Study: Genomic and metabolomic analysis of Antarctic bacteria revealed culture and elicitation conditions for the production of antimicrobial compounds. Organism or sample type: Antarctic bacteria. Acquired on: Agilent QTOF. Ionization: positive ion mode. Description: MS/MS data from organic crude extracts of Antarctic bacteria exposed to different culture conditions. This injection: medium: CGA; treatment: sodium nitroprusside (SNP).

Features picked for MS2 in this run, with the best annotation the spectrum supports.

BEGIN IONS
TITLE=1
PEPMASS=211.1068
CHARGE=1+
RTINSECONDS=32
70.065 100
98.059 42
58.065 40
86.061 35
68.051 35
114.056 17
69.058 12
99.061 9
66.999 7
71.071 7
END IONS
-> C10H15N2O3+; most likely C10H14N2O3 as [M+H]+. No structure assigned. Class: Carboxylic acids and derivatives.
Chance of each structure for C10H14N2O3 [M+H]+: 0.47 Cyclic-Pro-hyp, O=C1C2CC(O)CN2C(=O)C2CCCN12; 0.53 something else
Annotated peaks: 58.065: C3H8N+ (C7H7NO3 lost); 70.065: C4H8N+ (C6H7NO3 lost); 86.061: C4H8NO+ (C6H7NO2 lost); 98.059: C5H8NO+ (C5H7NO2 lost); 114.056: C5H8NO2+ (C5H7NO lost)

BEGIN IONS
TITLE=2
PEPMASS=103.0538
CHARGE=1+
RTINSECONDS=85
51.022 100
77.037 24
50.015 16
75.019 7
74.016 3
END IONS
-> Ion formula C8H7+; adduct and structure open.
Annotated peaks: 51.022: C4H3+ (C4H4 lost); 77.037: C6H5+ (C2H2 lost)

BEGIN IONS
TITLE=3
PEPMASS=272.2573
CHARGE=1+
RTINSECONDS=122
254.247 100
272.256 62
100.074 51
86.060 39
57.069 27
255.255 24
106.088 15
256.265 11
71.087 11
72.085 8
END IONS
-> C16H34NO2+; most likely C16H33NO2 as [M+H]+. No structure assigned.
Chance of each structure for C16H33NO2 [M+H]+: 0.11 CCCCCCCCCCCCN1CCOC(O)C1 (in silico); 0.89 something else
Annotated peaks: 57.069: C4H9+; 86.060: C4H8NO+ (C12H26O lost); 100.074: C5H10NO+ (C11H24O lost); 254.247: C16H32NO+ (H2O lost); 272.256: precursor

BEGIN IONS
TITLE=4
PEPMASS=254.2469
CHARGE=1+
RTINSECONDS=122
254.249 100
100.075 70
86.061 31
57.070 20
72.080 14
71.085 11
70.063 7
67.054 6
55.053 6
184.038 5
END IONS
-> Ion formula C16H32NO+; adduct and structure open.
Annotated peaks: 55.053: C4H7+ (C12H25NO lost); 57.070: C4H9+ (C12H23NO lost); 67.054: C5H7+ (C11H25NO lost); 71.085: C5H11+ (C11H21NO lost); 72.080: C4H10N+ (C12H22O lost); 86.061: C4H8NO+ (C12H24 lost); 100.075: C5H10NO+ (C11H22 lost); 254.249: precursor

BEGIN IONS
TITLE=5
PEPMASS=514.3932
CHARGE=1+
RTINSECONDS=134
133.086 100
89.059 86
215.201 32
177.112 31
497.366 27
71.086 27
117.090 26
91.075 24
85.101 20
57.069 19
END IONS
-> C25H56NO9+; most likely C25H52O9 as [M+NH4]+. No structure assigned.
Chance of each structure for C25H52O9 [M+NH4]+: 0.49 CCCCCCCCCOCCOCCOCCOCCOCCOCCOCCOCCO; 0.51 something else
Annotated peaks: 57.069: C4H9+; 71.086: C5H11+; 85.101: C6H13+; 89.059: C4H9O2+; 91.075: C4H11O2+; 117.090: C6H13O2+; 133.086: C6H13O3+; 177.112: C8H17O4+; 215.201: C13H27O2+; 497.366: C25H53O9+ (NH3 lost)

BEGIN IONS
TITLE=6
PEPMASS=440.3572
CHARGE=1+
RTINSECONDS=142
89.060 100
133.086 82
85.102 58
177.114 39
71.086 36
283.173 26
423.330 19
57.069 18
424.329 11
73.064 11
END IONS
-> Ion formula C22H50NO7+; adduct and structure open.
Annotated peaks: 57.069: C4H9+; 71.086: C5H11+; 73.064: C4H9O+; 85.102: C6H13+; 89.060: C4H9O2+; 133.086: C6H13O3+; 283.173: C12H27O7+ (C10H23N lost); 423.330: C22H47O7+ (NH3 lost); 424.329: C21H46NO7+ (CH4 lost)

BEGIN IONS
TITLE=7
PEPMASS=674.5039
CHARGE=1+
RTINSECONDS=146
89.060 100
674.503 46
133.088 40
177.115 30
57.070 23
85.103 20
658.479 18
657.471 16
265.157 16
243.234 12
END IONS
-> Ion formula C33H72NO12+; adduct and structure open.
Annotated peaks: 57.070: C4H9+; 89.060: C4H9O2+; 265.157: C19H21O+; 657.471: C33H69O12+ (NH3 lost); 674.503: precursor

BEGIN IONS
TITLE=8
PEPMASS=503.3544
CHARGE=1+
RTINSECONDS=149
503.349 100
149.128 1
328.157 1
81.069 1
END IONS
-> C25H52NaO8+; most likely C25H52O8 as [M+Na]+. No structure assigned. Another ion of the same compound would help confirm this.
Annotated peaks: 81.069: C6H9+; 503.349: precursor

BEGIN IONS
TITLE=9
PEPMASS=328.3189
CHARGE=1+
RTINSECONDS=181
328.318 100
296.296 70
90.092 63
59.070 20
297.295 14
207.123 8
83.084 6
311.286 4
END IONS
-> Ion formula C20H42NO2+; adduct and structure open.
Chance of each structure for C20H41NO2 [M+H]+: 0.14 N-(3-methoxypropyl)hexadecanamide, CCCCCCCCCCCCCCCC(=O)NCCCOC; 0.06 N-(3-methoxypropyl)-8,13-dimethyltetradecanamide, COCCCNC(=O)CCCCCCC(C)CCCCC(C)C; 0.05 N-(4-hydroxybutyl)hexadecanamide, CCCCCCCCCCCCCCCC(=O)NCCCCO; 0.75 something else
Annotated peaks: 83.084: C6H11+; 90.092: C4H12NO+; 296.296: C19H38NO+ (CH4O lost); 328.318: precursor

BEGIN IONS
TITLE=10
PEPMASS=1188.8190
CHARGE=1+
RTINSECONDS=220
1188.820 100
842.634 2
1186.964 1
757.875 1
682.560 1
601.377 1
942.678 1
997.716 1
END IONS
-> No annotation.

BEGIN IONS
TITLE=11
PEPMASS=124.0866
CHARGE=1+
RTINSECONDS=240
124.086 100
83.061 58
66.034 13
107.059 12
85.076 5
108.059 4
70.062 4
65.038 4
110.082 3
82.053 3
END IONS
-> Ion formula C6H10N3+; adduct and structure open.
Annotated peaks: 65.038: C5H5+ (CH5N3 lost); 66.034: C4H4N+ (C2H6N2 lost); 83.061: C4H7N2+ (C2H3N lost); 85.076: C4H9N2+ (C2HN lost); 107.059: C6H7N2+ (NH3 lost); 124.086: precursor
